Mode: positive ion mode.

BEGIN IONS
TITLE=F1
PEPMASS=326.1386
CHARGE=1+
85.0286 3 C4H5O2+
223.0756 2
224.0833 3
227.1073 2
235.0752 2
237.0912 3 C16H13O2+ loss of C3H7NO2
238.0992 2
239.1068 5 C16H15O2+ loss of C3H5NO2
240.0782 4
252.0780 4
253.0851 2
254.0937 3
255.1006 2
267.1014 76 C17H15O3+ loss of C2H5NO
268.1046 6
269.1171 5 C17H17O3+ loss of C2H3NO
285.1120 12 C17H17O4+ loss of C2H3N
293.1044 6
294.1108 2
295.0914 2
298.1433 4 C18H20NO3+ loss of CO
309.0989 3
310.1069 7 C18H16NO4+ loss of CH4
311.1143 6
324.1229 10
326.1387 100 C19H20NO4+ precursor
END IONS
The ion is C19H20NO4+. tR 3.0 min.

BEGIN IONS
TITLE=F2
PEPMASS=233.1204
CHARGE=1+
55.0548 2
57.0340 3
67.0546 16 C5H7+
69.0703 5 C5H9+
71.0495 4
79.0545 4
81.0701 14 C6H9+
83.0493 5 C5H7O+
91.0544 9 C7H7+
93.0701 7 C7H9+
95.0856 2
105.0700 12 C8H9+
107.0856 25 C8H11+
109.0648 3
109.1013 100 C8H13+
110.1046 3
113.0598 2
123.1169 8 C9H15+
127.0755 2
133.1013 53 C10H13+
134.1047 2
151.1119 24 C10H15O+ loss of CH6O2S
169.1226 2
233.1174 2
END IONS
Formula only (level 4): ion C11H21O3S+; adduct uncertain. tR 3.1 min.

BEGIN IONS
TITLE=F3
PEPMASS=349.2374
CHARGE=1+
67.0547 7 C5H7+
81.0702 19 C6H9+
93.0699 11 C7H9+
95.0856 15 C7H11+
101.0599 12 C5H9O2+
105.0701 7 C8H9+
107.0857 14 C8H11+
109.1013 14 C8H13+
119.0857 12 C9H11+
121.1014 13 C9H13+
122.0270 8
123.1169 8
131.0858 7 C10H11+
133.1013 8 C10H13+
135.1169 16 C10H15+
143.0858 7 C11H11+
145.1011 11 C11H13+
147.1170 8 C11H15+
149.1327 15 C11H17+
153.0910 7 C9H13O2+
157.1017 9 C12H13+
159.1170 13 C12H15+
171.1172 10 C13H15+
185.1324 14 C14H17+
187.1112 7 C13H15O+
213.1280 11
249.1476 15
253.1953 11
255.2105 7 C19H27+ loss of C2H6O4
267.2104 7
277.1949 14
287.1996 9
295.2048 21 C21H27O+ loss of 3 H2O
313.2155 37 C21H29O2+ loss of 2 H2O
331.2267 100 C21H31O3+ loss of H2O
332.2306 9
END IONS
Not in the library, but it fragments like Alfaxalone (CC(=O)C1CCC2C3CCC4CC(O)CCC4(C)C3C(=O)CC12C) offset by +15.9949 = +O. Formula C21H32O4, [M+H]+. The formula is firmer than the structure. tR 3.4 min.

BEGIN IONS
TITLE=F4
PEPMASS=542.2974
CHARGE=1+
85.0286 6 C4H5O2+
101.0599 3
113.0236 3
131.0340 3
135.1169 2
141.0183 4
159.0292 3
159.1170 2
185.1326 3
213.1275 2
249.1481 5 C15H21O3+
253.1957 3
267.2108 2
277.1948 4 C21H25+
287.2000 2
295.2055 9 C21H27O+
313.2158 16 C21H29O2+
331.2268 100 C21H31O3+
332.2303 7
349.2379 21 C21H33O4+
END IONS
C27H44NO10+; most likely C27H40O10 as [M+NH4]+. No structure assigned. tR 3.5 min.
Candidates for C27H40O10 [M+NH4]+, with the chance of each: CC12CC(=O)C3C(CCC4CC(O)CCC43C)C1CCC2C(=O)COC1OC(C(=O)O)C(O)C(O)C1O, p=0.07 | CC12CC(=O)C3C(CCC4CC(OC5OC(C(=O)O)C(O)C(O)C5O)CCC43C)C1CCC2C(=O)CO, p=0.06 | not listed, p=0.87

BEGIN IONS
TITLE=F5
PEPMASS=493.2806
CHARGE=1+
69.0704 5 C5H9+
81.0703 14 C6H9+
83.0857 4 C6H11+
85.0284 4
95.0856 24 C7H11+
107.0854 6 C8H11+
109.1013 15 C8H13+
111.0808 20 C7H11O+
119.0854 5 C9H11+
121.1010 6 C9H13+
123.1168 6 C9H15+
133.1012 5 C10H13+
135.1172 6 C10H15+
137.1331 4
141.0184 11 C6H5O4+
145.1013 5 C11H13+
147.0798 4
147.1171 5 C11H15+
149.1326 6 C11H17+
161.1327 12 C12H17+
163.1124 6 C11H15O+
185.1328 4 C14H17+
187.1119 5 C13H15O+
187.1486 4
189.1275 4
217.1591 3
255.2127 4
257.2269 4
280.2361 4
281.2264 36 C21H29+
299.2369 100 C21H31O+
317.1719 4
317.2124 6 C20H29O3+
317.2476 68 C21H33O2+
318.2501 6
447.3476 4
END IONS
The ion is C27H41O8+. tR 4.1 min.

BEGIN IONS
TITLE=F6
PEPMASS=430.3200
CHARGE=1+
55.0549 2 C4H7+
57.0705 6 C4H9+
60.0814 13 C3H10N+
67.0547 10 C5H7+
69.0704 4 C5H9+
71.0858 6 C5H11+
79.0546 3 C6H7+
81.0701 12 C6H9+
83.0860 6 C6H11+
85.0286 21 C4H5O2+
93.0702 7 C7H9+
95.0857 18 C7H11+
97.0651 4 C6H9O+
97.1013 5 C7H13+
107.0857 11 C8H11+
109.1014 18 C8H13+
111.1169 2 C8H15+
121.1014 21 C9H13+
123.1168 4 C9H15+
127.1116 2 C8H15O+
133.1015 2 C10H13+
135.1169 16 C10H15+
141.1273 3 C9H17O+
144.1022 6 C7H14NO2+
145.0497 5 C6H9O4+
149.1329 5 C11H17+
155.1430 2 C10H19O+
159.1173 2 C12H15+
161.1331 2 C12H17+
191.1793 16 C14H23+
209.1904 8 C14H25O+
223.2062 2 C15H27O+
251.2010 2 C16H27O2+
255.2111 11
353.2327 9 C20H33O5+ loss of C3H11NO
430.3172 100 C23H44NO6+ precursor
END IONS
C23H44NO6+; most likely C23H43NO6 as [M+H]+. No structure assigned. Likely class: Fatty Acyls. tR 4.2 min.

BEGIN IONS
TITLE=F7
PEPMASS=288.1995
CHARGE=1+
55.0548 7 C4H7+
57.0705 5 C4H9+
67.0547 18 C5H7+
69.0703 12 C5H9+
71.0497 5 C4H7O+
79.0544 5 C6H7+
81.0702 53 C6H9+
83.0857 8 C6H11+
85.0288 6 C4H5O2+
85.0650 6 C5H9O+
91.0544 10 C7H7+
93.0701 9 C7H9+
95.0857 72 C7H11+
97.0650 5 C6H9O+
97.1014 6 C7H13+
105.0701 11 C8H9+
107.0857 9 C8H11+
109.1014 17 C8H13+
111.0807 5 C7H11O+
113.0597 4
115.0755 4
119.0857 24 C9H11+
121.1011 12 C9H13+
123.0808 8 C8H11O+
133.1014 16 C10H13+
135.1169 23 C10H15+
137.1327 100 C10H17+
138.1361 6
151.1483 14 C11H19+
161.1328 95 C12H17+
162.1362 5
169.1044 7 C10H17S+
179.1434 83 C12H19O+
180.1470 4
211.1695 24 C13H23O2+ loss of C2H7NS
271.1729 16 C15H27O2S+ loss of NH3
END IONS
Best ion formula, uncertain: C15H30NO2S+. tR 4.3 min.

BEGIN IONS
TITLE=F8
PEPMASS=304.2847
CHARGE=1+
56.0501 18 C3H6N+
57.0705 16 C4H9+
58.0657 15 C3H8N+
60.0449 15 C2H6NO+
67.0549 1
71.0860 14 C5H11+
74.0604 29 C3H8NO+
81.0701 2
83.0862 2
85.0288 2
85.1013 10 C6H13+
86.0603 6 C4H8NO+
93.0699 2 C7H9+
95.0857 6 C7H11+
97.0649 1
103.0396 2
113.0600 25 C6H9O2+
118.0862 6 C5H12NO2+
119.0862 1
122.0814 56 C4H12NO3+
123.1171 2
129.0183 2
129.0546 2
135.1171 1
141.0696 1
147.1165 2
180.1022 12
192.0334 2
210.0444 3
236.0239 6
254.0342 9
256.2636 6 C16H34NO+ loss of CH4O2
258.8844 2
304.2844 100 C17H38NO3+ precursor
END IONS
The ion is C17H38NO3+. Likely class: Organonitrogen compounds. tR 4.7 min.
Candidates for C17H38NO3 [M]+, with the chance of each: CCCCCCCCCCCCC[N+](O)(CCO)CCO (in silico), p=0.13 | not listed, p=0.87

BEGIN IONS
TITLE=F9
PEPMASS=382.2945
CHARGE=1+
59.0498 7 C3H7O+
87.0443 29 C4H7O2+
89.0598 6
99.0442 100 C5H7O2+
100.0475 4
117.0550 3
323.2213 2
382.2952 26 C22H40NO4+ precursor
END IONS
The ion is C22H40NO4+. tR 5.0 min.

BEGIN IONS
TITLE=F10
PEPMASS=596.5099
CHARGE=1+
57.0704 23 C4H9+
59.0608 4
71.0859 26 C5H11+
73.0652 4 C4H9O+
83.0860 3
85.1013 23 C6H13+
89.0599 100
90.9769 5
97.1011 6 C7H13+
111.1166 3
117.0913 3
126.0914 3
133.0862 59
173.0589 3
177.1124 17
199.1648 3
224.0296 55
245.0578 3
282.2784 4
292.0168 6
327.2005 4 C14H31O8+
428.9296 3
447.3459 3
579.4803 4
END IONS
C32H70NO8+; most likely C32H66O8 as [M+NH4]+. No structure assigned. Likely class: Organooxygen compounds. tR 6.3 min.
Candidates for C32H66O8 [M+NH4]+, with the chance of each: CCCCCCCCCCCCCCCCCCOCCOCCOCCOCCOCCOCCOCCO, p=0.51 | not listed, p=0.49

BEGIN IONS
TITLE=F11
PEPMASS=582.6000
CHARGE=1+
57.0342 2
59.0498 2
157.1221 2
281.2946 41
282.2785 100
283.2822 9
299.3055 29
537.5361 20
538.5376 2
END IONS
Unknown. tR 6.6 min.

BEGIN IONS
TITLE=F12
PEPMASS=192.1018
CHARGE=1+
105.0699 8 C8H9+ loss of C3H5NO2
108.9046 5
118.0651 4 C8H8N+ loss of C3H6O2
120.0810 29 C8H10N+ loss of C3H4O2
128.1073 30
129.0700 4 C10H9+ loss of CH5NO2
131.0492 2
133.0649 4
146.0602 16 C9H8NO+ loss of C2H6O
146.0966 100 C10H12N+ loss of CH2O2
149.0821 4
192.1018 17 C11H14NO2+ precursor
END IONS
Level 3: related to the [M+H]+ ion of 2-Hydroxy-N-phenylpropanamide, CC(O)C(=O)Nc1ccccc1, with +C2H2 (+26.0157 Da). Likely C11H13NO2, observed as [M+H]+. Treat the relationship as a lead only. tR 7.1 min.

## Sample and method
Organism or sample type: Homo sapiens
Instrument: Q Exactive
Extract: methanol
Clinical group: healthy
Method: C18 positive ESI, Q Exactive
Material: urine
Dataset: Amerindians UrbanizationGradient
